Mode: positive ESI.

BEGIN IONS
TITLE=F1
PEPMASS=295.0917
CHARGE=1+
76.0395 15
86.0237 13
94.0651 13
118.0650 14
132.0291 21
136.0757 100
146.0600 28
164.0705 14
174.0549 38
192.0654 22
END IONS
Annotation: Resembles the [M+H]+ spectrum of Formylkynurenine (NC(CC(=O)c1ccccc1NC=O)C(=O)O, m/z 237.0870); the precursor differs by +C2H2O2. That gives C13H14N2O6 ([M+H]+). The link is tentative. RT 0.4 min.
Peaks: 94.0651 C6H8N+; 118.0650 C8H8N+; 132.0291 C4H6NO4+; 136.0757 C8H10NO+; 146.0600 C9H8NO+; 164.0705 C9H10NO2+; 174.0549 C10H8NO2+; 192.0654 C10H10NO3+

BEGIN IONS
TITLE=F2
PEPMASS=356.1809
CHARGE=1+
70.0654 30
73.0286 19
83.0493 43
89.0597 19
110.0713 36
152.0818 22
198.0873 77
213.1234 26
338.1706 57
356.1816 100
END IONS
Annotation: Ion C16H26N3O6+, likely [M+H]+ of C16H25N3O6; structure open. Estimated probability 0.92. RT 0.5 min.
Peaks: 70.0654 C4H8N+; 73.0286 C3H5O2+; 83.0493 C5H7O+; 89.0597 C4H9O2+; 110.0713 C5H8N3+; 152.0818 C7H10N3O+; 198.0873 C8H12N3O3+; 213.1234 C10H17N2O3+; 338.1706 C16H24N3O5+; 356.1816 C16H26N3O6+ (precursor)

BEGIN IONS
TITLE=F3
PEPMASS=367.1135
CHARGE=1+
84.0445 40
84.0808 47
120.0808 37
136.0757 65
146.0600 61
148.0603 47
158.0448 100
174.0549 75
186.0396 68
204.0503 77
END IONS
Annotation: Ion C16H19N2O8+, likely [M+H]+ of C16H18N2O8; structure open. Estimated probability 0.96. RT 0.5 min.
Peaks: 84.0445 C4H6NO+; 84.0808 C5H10N+; 120.0808 C8H10N+; 136.0757 C8H10NO+; 146.0600 C9H8NO+; 148.0603 C5H10NO4+; 158.0448 C6H8NO4+; 174.0549 C10H8NO2+; 186.0396 C7H8NO5+; 204.0503 C7H10NO6+

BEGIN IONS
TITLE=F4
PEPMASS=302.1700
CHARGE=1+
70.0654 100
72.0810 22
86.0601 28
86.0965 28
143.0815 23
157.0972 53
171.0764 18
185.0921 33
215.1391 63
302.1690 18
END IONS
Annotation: Ion C13H24N3O5+, likely [M+H]+ of C13H23N3O5; structure open. Estimated probability 0.95. RT 0.5 min.
Peaks: 70.0654 C4H8N+; 72.0810 C4H10N+; 86.0601 C4H8NO+; 86.0965 C5H12N+; 143.0815 C6H11N2O2+; 157.0972 C7H13N2O2+; 171.0764 C7H11N2O3+; 185.0921 C8H13N2O3+; 215.1391 C10H19N2O3+; 302.1690 C13H24N3O5+ (precursor)

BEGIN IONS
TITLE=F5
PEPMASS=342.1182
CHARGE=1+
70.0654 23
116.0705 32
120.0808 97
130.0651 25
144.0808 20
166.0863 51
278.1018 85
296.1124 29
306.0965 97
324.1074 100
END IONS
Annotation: Ion C15H20NO8+, likely [M+H]+ of C15H19NO8; structure open. Class: Carboxylic acids and derivatives. Estimated probability 0.98. RT 0.5 min.
Possible structures for C15H19NO8 [M+H]+ (probability): O=C(O)C(Cc1ccccc1)NC(=O)C1OC(O)C(O)C(O)C1O (in silico) 15%; O=C(O)C(Cc1ccccc1)NCC(=O)C(O)C(O)C(O)C(=O)O 5%; none of these 80%
Peaks: 70.0654 C4H8N+; 116.0705 C5H10NO2+; 120.0808 C8H10N+; 130.0651 C9H8N+; 144.0808 C10H10N+; 166.0863 C9H12NO2+; 278.1018 C14H16NO5+; 296.1124 C14H18NO6+; 306.0965 C15H16NO6+; 324.1074 C15H18NO7+

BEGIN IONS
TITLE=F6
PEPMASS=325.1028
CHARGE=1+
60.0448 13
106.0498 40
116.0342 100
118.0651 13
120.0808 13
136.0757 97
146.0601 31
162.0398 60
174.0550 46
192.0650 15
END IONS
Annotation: Ion C14H17N2O7+, likely [M+H]+ of C14H16N2O7; structure open. Estimated probability 0.82. RT 0.5 min.
Peaks: 60.0448 C2H6NO+; 106.0498 C3H8NO3+; 116.0342 C4H6NO3+; 118.0651 C8H8N+; 120.0808 C8H10N+; 136.0757 C8H10NO+; 146.0601 C9H8NO+; 162.0398 C5H8NO5+; 174.0550 C10H8NO2+; 192.0650 C10H10NO3+

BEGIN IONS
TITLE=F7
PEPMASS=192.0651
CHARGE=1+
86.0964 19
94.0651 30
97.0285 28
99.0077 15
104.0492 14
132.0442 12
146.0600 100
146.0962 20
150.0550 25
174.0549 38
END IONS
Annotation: Composition C10H10NO3+; not identified further. Estimated probability 1.00. RT 0.5 min.
Peaks: 94.0651 C6H8N+; 97.0285 C5H5O2+; 99.0077 C4H3O3+; 104.0492 C7H6N+; 132.0442 C8H6NO+; 146.0600 C9H8NO+; 150.0550 C8H8NO2+; 174.0549 C10H8NO2+

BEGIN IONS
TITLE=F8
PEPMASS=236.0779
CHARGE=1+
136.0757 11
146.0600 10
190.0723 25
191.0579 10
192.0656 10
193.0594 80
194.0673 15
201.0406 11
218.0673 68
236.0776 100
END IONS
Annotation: Ion C9H10N5O3+, likely [M+H]+ of C9H9N5O3; structure open. Class: Pteridines and derivatives. Estimated probability 0.91. RT 0.6 min.
Possible structures for C9H9N5O3 [M+H]+ (probability): 2-amino-6-(1-hydroxy-2-oxopropyl)-3H-pteridin-4-one, CC(=O)C(O)c1cnc2nc(N)[nH]c(=O)c2n1 24%; CC(O)=Cc1nc2c(=O)[nH]c(N)nc2[nH]c1=O 7%; none of these 69%
Peaks: 190.0723 C8H8N5O+; 193.0594 C7H7N5O2+•; 194.0673 C7H8N5O2+; 201.0406 C9H5N4O2+; 218.0673 C9H8N5O2+; 236.0776 C9H10N5O3+ (precursor)

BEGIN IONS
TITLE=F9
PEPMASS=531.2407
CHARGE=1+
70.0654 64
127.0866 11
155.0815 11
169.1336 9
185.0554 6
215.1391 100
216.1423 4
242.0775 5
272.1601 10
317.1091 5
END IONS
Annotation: Ion C21H35N6O10+, likely [M+H]+ of C21H34N6O10; structure open. Estimated probability 0.90. RT 0.6 min.
Possible structures for C21H34N6O10 [M+H]+ (probability): CC(C)C(NC(=O)C1CCCN1C(=O)CNC(=O)CNC(=O)C(CC(=O)O)NC(=O)C(N)CO)C(=O)O (in silico) 13%; none of these 87%
Peaks: 70.0654 C4H8N+; 127.0866 C6H11N2O+; 155.0815 C7H11N2O2+; 169.1336 C9H17N2O+; 185.0554 C7H9N2O4+; 215.1391 C10H19N2O3+; 242.0775 C9H12N3O5+; 272.1601 C12H22N3O4+; 317.1091 C11H17N4O7+

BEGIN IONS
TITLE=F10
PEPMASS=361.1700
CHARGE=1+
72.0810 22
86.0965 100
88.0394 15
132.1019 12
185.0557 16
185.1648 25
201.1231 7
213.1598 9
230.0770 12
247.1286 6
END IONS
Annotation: Ion C14H25N4O7+, likely [M+H]+ of C14H24N4O7; structure open. Estimated probability 0.93. RT 0.6 min.
Peaks: 72.0810 C4H10N+; 86.0965 C5H12N+; 88.0394 C3H6NO2+; 132.1019 C6H14NO2+; 185.0557 C7H9N2O4+; 185.1648 C10H21N2O+; 201.1231 C9H17N2O3+; 213.1598 C11H21N2O2+; 230.0770 C8H12N3O5+; 247.1286 C10H19N2O5+

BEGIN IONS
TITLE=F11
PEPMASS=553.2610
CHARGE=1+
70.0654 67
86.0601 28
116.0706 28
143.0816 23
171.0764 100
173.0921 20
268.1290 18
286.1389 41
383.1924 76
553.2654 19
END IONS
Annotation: Ion C24H37N6O9+, likely [M+H]+ of C24H36N6O9; structure open. Estimated probability 0.92. RT 0.6 min.
Possible structures for C24H36N6O9 [M+H]+ (probability): O=C(NCC(=O)N1CCCC1C(=O)N1CC(O)CC1C(=O)NCC(=O)N1CCCC1C(=O)O)C1CC(O)CN1 (in silico) 13%; none of these 87%
Peaks: 70.0654 C4H8N+; 86.0601 C4H8NO+; 116.0706 C5H10NO2+; 143.0816 C6H11N2O2+; 171.0764 C7H11N2O3+; 173.0921 C7H13N2O3+; 268.1290 C12H18N3O4+; 286.1389 C12H20N3O5+; 383.1924 C17H27N4O6+; 553.2654 C24H37N6O9+ (precursor)

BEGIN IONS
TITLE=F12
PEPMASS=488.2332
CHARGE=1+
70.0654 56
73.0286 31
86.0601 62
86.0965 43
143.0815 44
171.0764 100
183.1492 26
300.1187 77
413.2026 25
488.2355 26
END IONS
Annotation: Ion C20H34N5O9+, likely [M+H]+ of C20H33N5O9; structure open. Estimated probability 0.99. RT 0.7 min.
Peaks: 70.0654 C4H8N+; 73.0286 C3H5O2+; 86.0601 C4H8NO+; 86.0965 C5H12N+; 143.0815 C6H11N2O2+; 171.0764 C7H11N2O3+; 183.1492 C10H19N2O+; 300.1187 C12H18N3O6+; 413.2026 C18H29N4O7+; 488.2355 C20H34N5O9+ (precursor)

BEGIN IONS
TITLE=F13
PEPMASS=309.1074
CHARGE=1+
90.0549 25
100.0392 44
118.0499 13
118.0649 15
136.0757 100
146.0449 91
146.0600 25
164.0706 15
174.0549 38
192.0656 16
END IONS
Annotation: Ion C14H17N2O6+, likely [M+H]+ of C14H16N2O6; structure open. Estimated probability 0.99. RT 0.7 min.
Possible structures for C14H16N2O6 [M+H]+ (probability): CC(NC(CC(=O)c1ccccc1NC=O)C(=O)O)C(=O)O (in silico) 15%; none of these 85%
Peaks: 90.0549 C3H8NO2+; 100.0392 C4H6NO2+; 118.0499 C4H8NO3+; 118.0649 C8H8N+; 136.0757 C8H10NO+; 146.0449 C5H8NO4+; 146.0600 C9H8NO+; 164.0706 C9H10NO2+; 174.0549 C10H8NO2+; 192.0656 C10H10NO3+

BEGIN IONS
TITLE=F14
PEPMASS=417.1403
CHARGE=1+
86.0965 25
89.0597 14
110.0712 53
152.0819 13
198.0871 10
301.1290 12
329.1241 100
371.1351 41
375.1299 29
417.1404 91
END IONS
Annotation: Ion C19H21N4O7+, likely [M+H]+ of C19H20N4O7; structure open. Estimated probability 0.93. RT 0.7 min.
Peaks: 86.0965 C5H12N+; 89.0597 C4H9O2+; 110.0712 C5H8N3+; 152.0819 C7H10N3O+; 198.0871 C8H12N3O3+; 329.1241 C16H17N4O4+; 371.1351 C18H19N4O5+; 375.1299 C17H19N4O6+; 417.1404 C19H21N4O7+ (precursor)

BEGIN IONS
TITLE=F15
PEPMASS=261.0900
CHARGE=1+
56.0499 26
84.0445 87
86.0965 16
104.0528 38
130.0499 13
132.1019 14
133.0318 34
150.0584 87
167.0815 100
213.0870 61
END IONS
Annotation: Neutral formula C10H16N2O4S ([M+H]+); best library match PyroGlu-Met, SMILES CSCCC(NC(=O)C1CCC(=O)N1)C(=O)O. Stereochemistry is not determined. RT 0.7 min.
Peaks: 84.0445 C4H6NO+ (piece *C1CCC(=O)N1); 86.0965 C5H12N+; 104.0528 C4H10NS+; 130.0499 C5H8NO3+; 132.1019 C6H14NO2+; 133.0318 C5H9O2S+ (piece *C(CCSC)C(=O)O); 150.0584 C5H12NO2S+ (piece *NC(CCSC)C(=O)O); 167.0815 C8H11N2O2+; 213.0870 C9H13N2O4+

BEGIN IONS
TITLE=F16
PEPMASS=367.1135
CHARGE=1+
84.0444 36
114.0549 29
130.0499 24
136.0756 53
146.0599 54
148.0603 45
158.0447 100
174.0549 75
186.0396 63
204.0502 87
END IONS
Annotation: Ion C16H19N2O8+, likely [M+H]+ of C16H18N2O8; structure open. Estimated probability 0.99. RT 0.9 min.
Peaks: 84.0444 C4H6NO+; 114.0549 C5H8NO2+; 130.0499 C5H8NO3+; 136.0756 C8H10NO+; 146.0599 C9H8NO+; 148.0603 C5H10NO4+; 158.0447 C6H8NO4+; 174.0549 C10H8NO2+; 186.0396 C7H8NO5+; 204.0502 C7H10NO6+

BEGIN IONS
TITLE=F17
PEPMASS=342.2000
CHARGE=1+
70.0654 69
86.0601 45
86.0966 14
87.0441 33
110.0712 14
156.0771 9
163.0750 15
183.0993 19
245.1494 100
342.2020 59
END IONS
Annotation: Ion C16H28N3O5+, likely [M+H]+ of C16H27N3O5; structure open. Estimated probability 0.95. RT 0.9 min.
Possible structures for C16H27N3O5 [M+H]+ (probability): CCC(C)C(NC(=O)C1CC(O)CN1C(=O)C1CCCN1)C(=O)O (in silico) 9%; CC(C)CC(NC(=O)C1CC(O)CN1C(=O)C1CCCN1)C(=O)O (in silico) 5%; none of these 86%
Peaks: 70.0654 C4H8N+; 86.0601 C4H8NO+; 86.0966 C5H12N+; 87.0441 C4H7O2+; 110.0712 C5H8N3+; 156.0771 C6H10N3O2+; 163.0750 C10H11O2+; 183.0993 C8H13N3O2+•; 245.1494 C11H21N2O4+; 342.2020 C16H28N3O5+ (precursor)

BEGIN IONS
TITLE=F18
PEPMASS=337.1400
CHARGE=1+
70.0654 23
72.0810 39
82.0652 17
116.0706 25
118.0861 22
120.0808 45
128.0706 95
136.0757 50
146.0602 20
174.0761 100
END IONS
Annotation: Ion C16H21N2O6+, likely [M+H]+ of C16H20N2O6; structure open. Estimated probability 0.92. RT 0.9 min.
Peaks: 70.0654 C4H8N+; 72.0810 C4H10N+; 82.0652 C5H8N+; 116.0706 C5H10NO2+; 118.0861 C5H12NO2+; 120.0808 C8H10N+; 128.0706 C6H10NO2+; 136.0757 C8H10NO+; 146.0602 C9H8NO+; 174.0761 C7H12NO4+

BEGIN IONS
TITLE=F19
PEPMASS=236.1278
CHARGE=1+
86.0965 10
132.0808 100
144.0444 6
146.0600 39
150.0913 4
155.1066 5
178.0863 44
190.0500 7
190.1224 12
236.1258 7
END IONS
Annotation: Ion C13H18NO3+, likely [M+H]+ of C13H17NO3; structure open. Class: Carboxylic acids and derivatives. Estimated probability 0.94. RT 1.0 min.
Possible structures for C13H17NO3 [M+H]+ (probability): 2-(3-oxobutylamino)-3-phenylpropanoic acid, CC(=O)CCNC(Cc1ccccc1)C(=O)O 50%; none of these 50%
Peaks: 86.0965 C5H12N+; 132.0808 C9H10N+; 146.0600 C9H8NO+; 150.0913 C9H12NO+; 155.1066 C9H15O2+; 178.0863 C10H12NO2+; 190.1224 C12H16NO+; 236.1258 C13H18NO3+ (precursor)

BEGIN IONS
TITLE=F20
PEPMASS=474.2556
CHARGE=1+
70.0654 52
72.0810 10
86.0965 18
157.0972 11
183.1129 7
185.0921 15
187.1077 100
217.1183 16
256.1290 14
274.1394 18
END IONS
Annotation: Ion C20H36N5O8+, likely [M+H]+ of C20H35N5O8; structure open. Estimated probability 0.94. RT 1.0 min.
Peaks: 70.0654 C4H8N+; 72.0810 C4H10N+; 86.0965 C5H12N+; 157.0972 C7H13N2O2+; 183.1129 C9H15N2O2+; 185.0921 C8H13N2O3+; 187.1077 C8H15N2O3+; 217.1183 C9H17N2O4+; 256.1290 C11H18N3O4+; 274.1394 C11H20N3O5+

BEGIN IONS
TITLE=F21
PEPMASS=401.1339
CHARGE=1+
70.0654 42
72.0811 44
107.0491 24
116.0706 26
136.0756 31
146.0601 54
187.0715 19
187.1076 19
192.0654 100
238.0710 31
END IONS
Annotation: Ion C20H21N2O7+, likely [M+H]+ of C20H20N2O7; structure open. Class: Carboxylic acids and derivatives. Estimated probability 0.94. RT 1.1 min.
Peaks: 70.0654 C4H8N+; 72.0811 C4H10N+; 107.0491 C7H7O+; 116.0706 C5H10NO2+; 136.0756 C8H10NO+; 146.0601 C9H8NO+; 187.0715 C7H11N2O4+; 187.1076 C8H15N2O3+; 192.0654 C10H10NO3+; 238.0710 C11H12NO5+

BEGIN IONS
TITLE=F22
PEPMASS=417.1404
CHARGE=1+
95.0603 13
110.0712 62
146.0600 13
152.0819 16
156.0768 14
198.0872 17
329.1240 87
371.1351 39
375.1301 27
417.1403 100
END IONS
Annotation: Ion C19H21N4O7+, likely [M+H]+ of C19H20N4O7; structure open. Estimated probability 0.93. RT 1.1 min.
Peaks: 95.0603 C5H7N2+; 110.0712 C5H8N3+; 146.0600 C9H8NO+; 152.0819 C7H10N3O+; 156.0768 C6H10N3O2+; 198.0872 C8H12N3O3+; 329.1240 C16H17N4O4+; 371.1351 C18H19N4O5+; 375.1301 C17H19N4O6+; 417.1403 C19H21N4O7+ (precursor)

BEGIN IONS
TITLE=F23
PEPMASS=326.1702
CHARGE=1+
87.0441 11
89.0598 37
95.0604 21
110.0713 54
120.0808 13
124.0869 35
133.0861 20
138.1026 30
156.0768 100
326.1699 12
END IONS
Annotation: Ion C15H24N3O5+, likely [M+H]+ of C15H23N3O5; structure open. Class: Carboxylic acids and derivatives. Estimated probability 0.86. RT 1.1 min.
Possible structures for C15H23N3O5 [M+H]+ (probability): O=C(O)CCCCCCCC(=O)NC(Cc1cnc[nH]1)C(=O)O (in silico) 13%; none of these 87%
Peaks: 87.0441 C4H7O2+; 89.0598 C4H9O2+; 95.0604 C5H7N2+; 110.0713 C5H8N3+; 120.0808 C8H10N+; 124.0869 C6H10N3+; 133.0861 C6H13O3+; 138.1026 C7H12N3+; 156.0768 C6H10N3O2+; 326.1699 C15H24N3O5+ (precursor)

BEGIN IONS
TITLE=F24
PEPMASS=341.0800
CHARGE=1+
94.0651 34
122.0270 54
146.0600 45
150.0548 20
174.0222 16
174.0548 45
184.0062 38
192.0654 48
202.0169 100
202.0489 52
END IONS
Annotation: Ion C14H17N2O6S+, likely [M+H]+ of C14H16N2O6S; structure open. Estimated probability 1.00. RT 1.2 min.
Peaks: 94.0651 C6H8N+; 122.0270 C3H8NO2S+; 146.0600 C9H8NO+; 150.0548 C8H8NO2+; 174.0222 C6H8NO3S+; 174.0548 C10H8NO2+; 184.0062 C7H6NO3S+; 192.0654 C10H10NO3+; 202.0169 C7H8NO4S+; 202.0489 C11H8NO3+

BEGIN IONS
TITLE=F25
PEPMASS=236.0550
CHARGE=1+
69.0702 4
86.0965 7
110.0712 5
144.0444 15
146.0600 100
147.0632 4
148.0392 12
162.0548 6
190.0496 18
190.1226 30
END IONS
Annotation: Composition C11H10NO5+; not identified further. Estimated probability 0.94. RT 1.2 min.
Peaks: 144.0444 C9H6NO+; 146.0600 C9H8NO+; 148.0392 C8H6NO2+; 162.0548 C9H8NO2+; 190.0496 C10H8NO3+

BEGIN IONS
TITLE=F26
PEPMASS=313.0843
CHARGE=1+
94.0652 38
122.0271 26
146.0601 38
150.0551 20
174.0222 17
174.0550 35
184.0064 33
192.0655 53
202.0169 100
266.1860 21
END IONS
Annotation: Ion C13H17N2O5S+, likely [M+H]+ of C13H16N2O5S; structure open. Estimated probability 0.99. RT 1.2 min.
Possible structures for C13H16N2O5S [M+H]+ (probability): NC(CSC(CC(=O)Nc1ccccc1)C(=O)O)C(=O)O (in silico) 8%; NC(CSC(CC(=O)O)C(=O)Nc1ccccc1)C(=O)O (in silico) 3%; none of these 89%
Peaks: 94.0652 C6H8N+; 122.0271 C3H8NO2S+; 146.0601 C9H8NO+; 150.0551 C8H8NO2+; 174.0222 C6H8NO3S+; 174.0550 C10H8NO2+; 184.0064 C7H6NO3S+; 192.0655 C10H10NO3+; 202.0169 C7H8NO4S+

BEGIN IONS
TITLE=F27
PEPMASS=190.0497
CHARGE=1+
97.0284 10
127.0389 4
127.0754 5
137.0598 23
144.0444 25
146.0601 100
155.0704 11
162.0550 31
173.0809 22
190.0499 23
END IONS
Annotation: Ion C10H8NO3+, likely [M+H]+ of C10H7NO3; structure open. Estimated probability 0.98. RT 1.3 min.
Peaks: 97.0284 C5H5O2+; 144.0444 C9H6NO+; 146.0601 C9H8NO+; 162.0550 C9H8NO2+; 190.0499 C10H8NO3+ (precursor)

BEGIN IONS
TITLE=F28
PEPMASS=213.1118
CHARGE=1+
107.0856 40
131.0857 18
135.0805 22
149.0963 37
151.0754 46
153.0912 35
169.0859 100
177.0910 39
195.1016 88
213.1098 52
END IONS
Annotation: Not annotated. RT 1.3 min.

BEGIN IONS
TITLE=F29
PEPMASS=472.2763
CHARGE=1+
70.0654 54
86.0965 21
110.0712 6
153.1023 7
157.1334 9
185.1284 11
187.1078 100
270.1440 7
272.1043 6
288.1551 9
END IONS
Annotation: Ion C21H38N5O7+, likely [M+H]+ of C21H37N5O7; structure open. Estimated probability 0.98. RT 1.4 min.
Peaks: 70.0654 C4H8N+; 86.0965 C5H12N+; 110.0712 C5H8N3+; 153.1023 C8H13N2O+; 157.1334 C8H17N2O+; 185.1284 C9H17N2O2+; 187.1078 C8H15N2O3+; 270.1440 C12H20N3O4+; 288.1551 C12H22N3O5+

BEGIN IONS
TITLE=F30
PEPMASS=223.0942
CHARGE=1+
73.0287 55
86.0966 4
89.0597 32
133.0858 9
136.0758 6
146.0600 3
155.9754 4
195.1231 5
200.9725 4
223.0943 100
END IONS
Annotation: Composition C10H16NaO4+; not identified further. Another ion of the same compound would help confirm this. Estimated probability 0.96. RT 1.4 min.
Peaks: 73.0287 C3H5O2+; 89.0597 C4H9O2+; 133.0858 C6H13O3+; 223.0943 C10H16NaO4+ (precursor)

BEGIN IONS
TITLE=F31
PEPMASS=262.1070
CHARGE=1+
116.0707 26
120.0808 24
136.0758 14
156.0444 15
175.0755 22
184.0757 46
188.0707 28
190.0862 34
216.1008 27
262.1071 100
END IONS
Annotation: Formula only (level 4): C14H15NO4, [M+H]+. RT 1.5 min.
Peaks: 116.0707 C5H10NO2+; 120.0808 C8H10N+; 136.0758 C8H10NO+; 156.0444 C10H6NO+; 175.0755 C11H11O2+; 184.0757 C12H10NO+; 188.0707 C11H10NO2+; 190.0862 C11H12NO2+; 216.1008 C13H14NO2+; 262.1071 C14H16NO4+ (precursor)

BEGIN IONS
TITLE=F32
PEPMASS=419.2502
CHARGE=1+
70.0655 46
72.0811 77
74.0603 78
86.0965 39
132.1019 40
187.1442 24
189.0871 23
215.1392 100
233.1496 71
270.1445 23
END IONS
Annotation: Ion C18H35N4O7+, likely [M+H]+ of C18H34N4O7; structure open. Estimated probability 0.99. RT 1.5 min.
Possible structures for C18H34N4O7 [M+H]+ (probability): CC(C)CC(NC(=O)C(NC(=O)C(CO)NC(=O)C(N)C(C)C)C(C)O)C(=O)O (in silico) 10%; none of these 90%
Peaks: 70.0655 C4H8N+; 72.0811 C4H10N+; 74.0603 C3H8NO+; 86.0965 C5H12N+; 132.1019 C6H14NO2+; 187.1442 C9H19N2O2+; 189.0871 C7H13N2O4+; 215.1392 C10H19N2O3+; 233.1496 C10H21N2O4+; 270.1445 C12H20N3O4+

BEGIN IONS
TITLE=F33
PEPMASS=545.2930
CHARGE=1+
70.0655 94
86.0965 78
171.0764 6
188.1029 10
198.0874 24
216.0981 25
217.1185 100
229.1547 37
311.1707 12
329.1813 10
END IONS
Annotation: Ion C23H41N6O9+, likely [M+H]+ of C23H40N6O9; structure open. Class: Polypeptides. Estimated probability 0.95. RT 1.5 min.
Possible structures for C23H40N6O9 [M+H]+ (probability): CC(C)CC(NC(=O)C(NC(=O)C(N)CC(N)=O)C(C)O)C(=O)N1CCCC1C(=O)NC(C(=O)O)C(C)O 8%; CCC(C)C(NC(=O)C(NC(=O)C(N)CC(N)=O)C(C)O)C(=O)N1CCCC1C(=O)NC(C(=O)O)C(C)O (in silico) 3%; none of these 89%
Peaks: 70.0655 C4H8N+; 86.0965 C5H12N+; 171.0764 C7H11N2O3+; 188.1029 C7H14N3O3+; 198.0874 C8H12N3O3+; 216.0981 C8H14N3O4+; 229.1547 C11H21N2O3+

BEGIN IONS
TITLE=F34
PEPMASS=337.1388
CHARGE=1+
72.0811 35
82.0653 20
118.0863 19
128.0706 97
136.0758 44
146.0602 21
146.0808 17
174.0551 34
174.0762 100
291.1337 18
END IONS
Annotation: Ion C16H21N2O6+, likely [M+H]+ of C16H20N2O6; structure open. Estimated probability 0.93. RT 1.5 min.
Peaks: 72.0811 C4H10N+; 82.0653 C5H8N+; 118.0863 C5H12NO2+; 128.0706 C6H10NO2+; 136.0758 C8H10NO+; 146.0602 C9H8NO+; 146.0808 C6H12NO3+; 174.0551 C10H8NO2+; 174.0762 C7H12NO4+; 291.1337 C15H19N2O4+

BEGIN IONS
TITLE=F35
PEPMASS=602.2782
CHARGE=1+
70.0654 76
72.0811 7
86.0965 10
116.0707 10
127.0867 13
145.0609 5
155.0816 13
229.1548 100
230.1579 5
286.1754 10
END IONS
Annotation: Ion C24H40N7O11+, likely [M+H]+ of C24H39N7O11; structure open. Estimated probability 0.96. RT 1.6 min.
Peaks: 70.0654 C4H8N+; 72.0811 C4H10N+; 86.0965 C5H12N+; 116.0707 C5H10NO2+; 127.0867 C6H11N2O+; 145.0609 C5H9N2O3+; 155.0816 C7H11N2O2+; 229.1548 C11H21N2O3+; 286.1754 C13H24N3O4+

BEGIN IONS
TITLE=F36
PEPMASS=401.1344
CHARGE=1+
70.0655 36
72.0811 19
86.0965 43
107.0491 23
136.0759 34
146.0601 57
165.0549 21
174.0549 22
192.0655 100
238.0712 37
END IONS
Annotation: Ion C20H21N2O7+, likely [M+H]+ of C20H20N2O7; structure open. Estimated probability 0.94. RT 1.6 min.
Peaks: 70.0655 C4H8N+; 72.0811 C4H10N+; 86.0965 C5H12N+; 107.0491 C7H7O+; 136.0759 C8H10NO+; 146.0601 C9H8NO+; 165.0549 C9H9O3+; 174.0549 C10H8NO2+; 192.0655 C10H10NO3+; 238.0712 C11H12NO5+

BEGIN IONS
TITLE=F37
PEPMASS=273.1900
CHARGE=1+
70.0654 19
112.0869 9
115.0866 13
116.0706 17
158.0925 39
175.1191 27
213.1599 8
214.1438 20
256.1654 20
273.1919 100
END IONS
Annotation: [M+H]+, C12H24N4O3, CCCCCC(=O)NC(CCCN=C(N)N)C(=O)O, Arg-C6:0 [level 2]. RT 1.6 min.
Peaks: 70.0654 C4H8N+; 112.0869 C5H10N3+; 115.0866 C5H11N2O+; 116.0706 C5H10NO2+; 158.0925 C6H12N3O2+ (piece *C(CCCN=C(N)N)C(=O)O); 175.1191 C6H15N4O2+ (piece *NC(CCCN=C(N)N)C(=O)O); 213.1599 C11H21N2O2+; 214.1438 C11H20NO3+ (piece *CCCC(NC(=O)CCCCC)C(=O)O); 256.1654 C12H22N3O3+; 273.1919 C12H25N4O3+ (precursor)

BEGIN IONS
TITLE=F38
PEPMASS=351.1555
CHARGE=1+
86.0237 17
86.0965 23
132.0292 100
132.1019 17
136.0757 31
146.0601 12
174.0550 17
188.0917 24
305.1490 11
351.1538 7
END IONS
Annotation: Ion C17H23N2O6+, likely [M+H]+ of C17H22N2O6; structure open. Estimated probability 1.00. RT 1.7 min.
Possible structures for C17H22N2O6 [M+H]+ (probability): CC(C)CC(NC(CC(=O)c1ccccc1NC=O)C(=O)O)C(=O)O (in silico) 20%; none of these 80%
Peaks: 86.0237 C3H4NO2+; 86.0965 C5H12N+; 132.0292 C4H6NO4+; 132.1019 C6H14NO2+; 136.0757 C8H10NO+; 146.0601 C9H8NO+; 174.0550 C10H8NO2+; 188.0917 C8H14NO4+; 305.1490 C16H21N2O4+; 351.1538 C17H23N2O6+ (precursor)

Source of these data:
Source given for the study: environmental samples
Acquired on: Q Exactive
Preparation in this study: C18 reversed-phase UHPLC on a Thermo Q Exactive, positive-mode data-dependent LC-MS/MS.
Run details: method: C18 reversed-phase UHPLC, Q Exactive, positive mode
Data set: EMP 500 Metabolomics
Tags: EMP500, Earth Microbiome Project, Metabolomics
